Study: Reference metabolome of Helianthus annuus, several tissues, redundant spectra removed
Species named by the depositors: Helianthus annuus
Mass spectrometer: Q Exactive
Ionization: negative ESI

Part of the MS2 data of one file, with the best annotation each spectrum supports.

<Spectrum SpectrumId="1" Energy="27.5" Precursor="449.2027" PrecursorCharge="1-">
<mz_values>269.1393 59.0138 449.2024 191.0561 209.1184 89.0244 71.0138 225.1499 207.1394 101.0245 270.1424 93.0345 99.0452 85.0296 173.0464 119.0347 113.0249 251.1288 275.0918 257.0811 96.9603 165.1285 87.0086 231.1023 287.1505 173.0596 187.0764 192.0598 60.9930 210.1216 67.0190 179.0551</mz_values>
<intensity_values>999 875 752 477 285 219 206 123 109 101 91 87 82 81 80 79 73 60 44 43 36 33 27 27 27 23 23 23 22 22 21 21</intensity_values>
<label>"C14H21O5-" "C2H3O2-" "C20H33O11- (precursor)" "C7H11O6-" "C12H17O3-" "C3H5O3-" "C3H3O2-" "C13H21O3-" "C13H19O2-" "C4H5O3-" "" "C6H5O-" "C5H7O2-" "C4H5O2-" "C7H9O5-" "C4H7O4-" "C5H5O3-" "C14H19O4-" "" "" "" "" "" "" "" "" "" "" "" "" "" ""</label>
</Spectrum>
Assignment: Likely formula C20H34O11 ([M-H]-, ion C20H33O11-).

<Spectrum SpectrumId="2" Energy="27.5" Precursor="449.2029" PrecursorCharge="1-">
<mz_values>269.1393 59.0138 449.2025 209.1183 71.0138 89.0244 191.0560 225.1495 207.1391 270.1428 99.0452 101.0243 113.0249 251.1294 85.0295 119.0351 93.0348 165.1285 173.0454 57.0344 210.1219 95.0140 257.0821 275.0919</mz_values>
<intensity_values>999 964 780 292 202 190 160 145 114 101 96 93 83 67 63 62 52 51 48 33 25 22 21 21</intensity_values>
<label>"C14H21O5-" "C2H3O2-" "C20H33O11- (precursor)" "C12H17O3-" "C3H3O2-" "C3H5O3-" "C7H11O6-" "C13H21O3-" "C13H19O2-" "" "C5H7O2-" "C4H5O3-" "C5H5O3-" "C14H19O4-" "C4H5O2-" "C4H7O4-" "C6H5O-" "C11H17O-" "C7H9O5-" "" "" "" "" ""</label>
</Spectrum>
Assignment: Likely formula C20H34O11 ([M-H]-, ion C20H33O11-).
Candidates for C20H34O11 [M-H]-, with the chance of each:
- CC(CC=CCC(C)C(CC(=O)O)OC1OC(CO)C(O)C(O)C1O)C(O)CC(=O)O 0.24
- other 0.76

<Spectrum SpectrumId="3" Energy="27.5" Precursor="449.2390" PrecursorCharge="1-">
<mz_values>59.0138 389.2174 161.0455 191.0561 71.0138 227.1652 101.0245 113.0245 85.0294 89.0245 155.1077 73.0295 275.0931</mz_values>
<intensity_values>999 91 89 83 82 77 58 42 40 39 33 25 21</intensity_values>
<label>"C2H3O2-" "" "C6H9O5-" "C7H11O6-" "C3H3O2-" "C13H23O3-" "C4H5O3-" "C5H5O3-" "C4H5O2-" "" "" "" ""</label>
</Spectrum>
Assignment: The ion is C21H37O10-.
Candidates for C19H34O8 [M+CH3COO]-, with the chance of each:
- 7-Megastigmene-3,6,9-triol 9-glucoside, CC(C=CC1(O)C(C)CC(O)CC1(C)C)OC1OC(CO)C(O)C(O)C1O 0.09
- Rehmaionoside B, CC(O)C=CC1(O)C(C)(C)CCCC1(C)OC1OC(CO)C(O)C(O)C1O 0.04
- other 0.87

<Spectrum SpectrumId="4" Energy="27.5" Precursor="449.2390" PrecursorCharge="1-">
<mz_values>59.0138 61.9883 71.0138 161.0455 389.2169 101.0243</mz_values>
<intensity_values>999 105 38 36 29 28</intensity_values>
<label>"C2H3O2-" "" "" "" "" ""</label>
</Spectrum>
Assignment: The ion is C21H37O10-.

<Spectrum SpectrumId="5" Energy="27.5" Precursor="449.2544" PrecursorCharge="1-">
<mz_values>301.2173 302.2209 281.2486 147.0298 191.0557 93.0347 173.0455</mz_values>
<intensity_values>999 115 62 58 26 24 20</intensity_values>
<label>"C20H29O2-" "" "C18H33O2-" "C5H7O5-" "" "" ""</label>
</Spectrum>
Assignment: Formula C25H38O7 ([M-H]-), rings plus double bonds: 7. No structure assigned.

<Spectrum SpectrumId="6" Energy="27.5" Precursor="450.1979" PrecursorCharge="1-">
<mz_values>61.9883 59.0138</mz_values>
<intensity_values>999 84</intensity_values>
<label>"" "C2H3O2-"</label>
</Spectrum>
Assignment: The ion is best explained as C19H32NO11-.

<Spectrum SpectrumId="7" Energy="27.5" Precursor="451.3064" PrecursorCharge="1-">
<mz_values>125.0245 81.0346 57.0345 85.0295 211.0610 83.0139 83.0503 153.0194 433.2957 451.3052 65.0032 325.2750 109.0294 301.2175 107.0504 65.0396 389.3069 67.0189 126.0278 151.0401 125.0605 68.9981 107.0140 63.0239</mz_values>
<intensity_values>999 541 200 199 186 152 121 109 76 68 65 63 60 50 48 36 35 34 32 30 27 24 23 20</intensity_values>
<label>"C6H5O3-" "C5H5O-" "C3H5O-" "C4H5O2-" "C10H11O5-" "C4H3O2-" "C5H7O-" "C7H5O4-" "" "C26H43O6- (precursor)" "C4HO-" "C20H37O3-" "C6H5O2-" "C20H29O2-" "C7H7O-" "" "" "" "" "" "" "" "" ""</label>
</Spectrum>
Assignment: Likely formula C26H44O6 ([M-H]-, ion C26H43O6-). Likely class: Fatty Acyls.

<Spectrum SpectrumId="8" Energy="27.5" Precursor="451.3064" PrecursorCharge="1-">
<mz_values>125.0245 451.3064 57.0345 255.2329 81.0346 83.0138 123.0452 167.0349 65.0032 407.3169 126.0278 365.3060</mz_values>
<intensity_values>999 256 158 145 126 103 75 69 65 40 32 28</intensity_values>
<label>"C6H5O3-" "C26H43O6- (precursor)" "C3H5O-" "C16H31O2-" "C5H5O-" "C4H3O2-" "C7H7O2-" "C8H7O4-" "C4HO-" "C25H43O4-" "" ""</label>
</Spectrum>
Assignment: Likely formula C26H44O6 ([M-H]-, ion C26H43O6-). Likely class: Fatty Acyls.

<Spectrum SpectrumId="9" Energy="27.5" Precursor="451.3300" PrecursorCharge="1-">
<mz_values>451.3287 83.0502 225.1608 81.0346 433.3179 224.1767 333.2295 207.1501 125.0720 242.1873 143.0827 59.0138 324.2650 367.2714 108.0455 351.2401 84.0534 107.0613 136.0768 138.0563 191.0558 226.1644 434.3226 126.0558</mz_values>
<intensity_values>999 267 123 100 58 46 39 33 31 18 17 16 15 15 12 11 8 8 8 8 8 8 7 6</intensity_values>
<label>"C24H43N4O4- (precursor)" "C5H7O-" "C12H21N2O2-" "C5H5O-" "" "C12H22N3O-" "" "C12H19N2O-" "C6H9N2O-" "C12H24N3O2-" "C6H11N2O2-" "C2H3O2-" "" "" "C6H6NO-" "C18H31N4O3-" "" "" "" "" "" "" "" ""</label>
</Spectrum>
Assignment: The ion is C24H43N4O4-. Likely class: Lactams.

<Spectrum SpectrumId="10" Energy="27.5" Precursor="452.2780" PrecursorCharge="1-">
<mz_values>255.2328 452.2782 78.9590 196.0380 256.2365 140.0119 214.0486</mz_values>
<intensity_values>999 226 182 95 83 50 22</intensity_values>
<label>"C16H31O2-" "C21H43NO7P- (precursor)" "O3P-" "C5H11NO5P-" "" "C2H7NO4P-" ""</label>
</Spectrum>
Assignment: LPE 16:0, C21H44NO7P, [M-H]-; lysophosphatidylethanolamine by its class-specific fragments.

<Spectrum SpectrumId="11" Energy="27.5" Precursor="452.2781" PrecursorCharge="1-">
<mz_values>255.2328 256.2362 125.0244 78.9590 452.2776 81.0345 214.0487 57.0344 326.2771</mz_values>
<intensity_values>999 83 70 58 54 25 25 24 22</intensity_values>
<label>"C16H31O2-" "" "C6H5O3-" "O3P-" "C21H43NO7P- (precursor)" "" "" "" ""</label>
</Spectrum>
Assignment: Fragments are those of a lysophosphatidylethanolamine. Mass fits LPE 16:0, C21H44NO7P, as [M-H]-.

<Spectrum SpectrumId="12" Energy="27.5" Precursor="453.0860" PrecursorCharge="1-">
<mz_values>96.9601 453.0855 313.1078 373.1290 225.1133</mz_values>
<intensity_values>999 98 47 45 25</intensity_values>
<label>"HO4S-" "C20H21O10S- (precursor)" "" "" ""</label>
</Spectrum>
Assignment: Likely formula C20H22O10S ([M-H]-, ion C20H21O10S-).

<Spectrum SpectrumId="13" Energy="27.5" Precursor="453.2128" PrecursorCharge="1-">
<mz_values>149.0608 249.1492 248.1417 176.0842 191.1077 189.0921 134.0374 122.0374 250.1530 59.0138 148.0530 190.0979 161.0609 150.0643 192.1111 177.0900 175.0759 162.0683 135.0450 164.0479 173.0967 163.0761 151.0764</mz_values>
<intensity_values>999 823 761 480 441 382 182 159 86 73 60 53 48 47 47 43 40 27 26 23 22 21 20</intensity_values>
<label>"C9H9O2-" "" "C15H20O3-•" "C11H12O2-•" "C12H15O2-" "C12H13O2-" "C8H6O2-•" "C7H6O2-•" "" "C2H3O2-" "" "" "C10H9O2-" "" "" "" "" "" "" "" "" "" ""</label>
</Spectrum>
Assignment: Likely formula C23H34O9 ([M-H]-, ion C23H33O9-).

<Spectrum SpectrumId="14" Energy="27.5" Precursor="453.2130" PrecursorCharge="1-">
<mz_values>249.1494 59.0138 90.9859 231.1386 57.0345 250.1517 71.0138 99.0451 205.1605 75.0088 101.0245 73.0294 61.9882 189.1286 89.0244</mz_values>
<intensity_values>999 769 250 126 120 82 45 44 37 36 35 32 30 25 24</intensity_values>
<label>"C15H21O3-" "C2H3O2-" "" "" "C3H5O-" "" "C3H3O2-" "C5H7O2-" "" "" "" "" "" "" ""</label>
</Spectrum>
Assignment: The ion is C23H33O9-.

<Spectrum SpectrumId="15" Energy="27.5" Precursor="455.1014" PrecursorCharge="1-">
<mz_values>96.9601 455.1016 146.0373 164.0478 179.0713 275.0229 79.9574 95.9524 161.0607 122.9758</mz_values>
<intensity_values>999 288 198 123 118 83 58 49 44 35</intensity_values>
<label>"HO4S-" "C20H23O10S- (precursor)" "C9H6O2-•" "C9H8O3-•" "C10H11O3-" "" "" "" "C10H9O2-" ""</label>
</Spectrum>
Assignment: Likely formula C20H24O10S ([M-H]-, ion C20H23O10S-).

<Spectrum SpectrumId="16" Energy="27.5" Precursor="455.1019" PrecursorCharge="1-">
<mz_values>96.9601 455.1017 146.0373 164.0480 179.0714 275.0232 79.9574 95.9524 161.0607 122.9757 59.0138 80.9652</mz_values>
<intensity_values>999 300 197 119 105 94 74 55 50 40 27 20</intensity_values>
<label>"HO4S-" "C20H23O10S- (precursor)" "C9H6O2-•" "C9H8O3-•" "C10H11O3-" "C10H11O7S-" "" "" "C10H9O2-" "C2H3O4S-" "" ""</label>
</Spectrum>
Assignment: Likely formula C20H24O10S ([M-H]-, ion C20H23O10S-).

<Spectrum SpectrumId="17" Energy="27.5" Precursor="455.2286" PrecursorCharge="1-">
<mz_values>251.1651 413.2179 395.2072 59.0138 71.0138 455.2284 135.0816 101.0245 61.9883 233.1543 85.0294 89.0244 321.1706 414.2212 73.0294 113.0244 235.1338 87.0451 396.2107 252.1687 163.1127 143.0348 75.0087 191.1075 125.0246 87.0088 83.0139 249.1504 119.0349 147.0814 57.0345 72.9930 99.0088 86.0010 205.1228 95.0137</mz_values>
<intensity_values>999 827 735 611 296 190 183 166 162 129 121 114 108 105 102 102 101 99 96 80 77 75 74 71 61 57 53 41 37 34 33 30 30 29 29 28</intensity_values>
<label>"C15H23O3-" "" "" "C2H3O2-" "C3H3O2-" "C23H35O9- (precursor)" "C9H11O-" "C4H5O3-" "" "" "C4H5O2-" "C3H5O3-" "" "" "C3H5O2-" "C5H5O3-" "C14H19O3-" "C4H7O2-" "" "" "C11H15O-" "C6H7O4-" "C2H3O3-" "C12H15O2-" "C6H5O3-" "C3H3O3-" "C4H3O2-" "C15H21O3-" "" "" "" "" "" "" "" ""</label>
</Spectrum>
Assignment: The ion is C23H35O9-.

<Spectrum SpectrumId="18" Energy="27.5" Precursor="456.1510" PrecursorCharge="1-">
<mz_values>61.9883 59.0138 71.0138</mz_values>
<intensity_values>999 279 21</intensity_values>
<label>"" "C2H3O2-" ""</label>
</Spectrum>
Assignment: Formula only (level 4): ion C20H26NO11-; adduct uncertain.
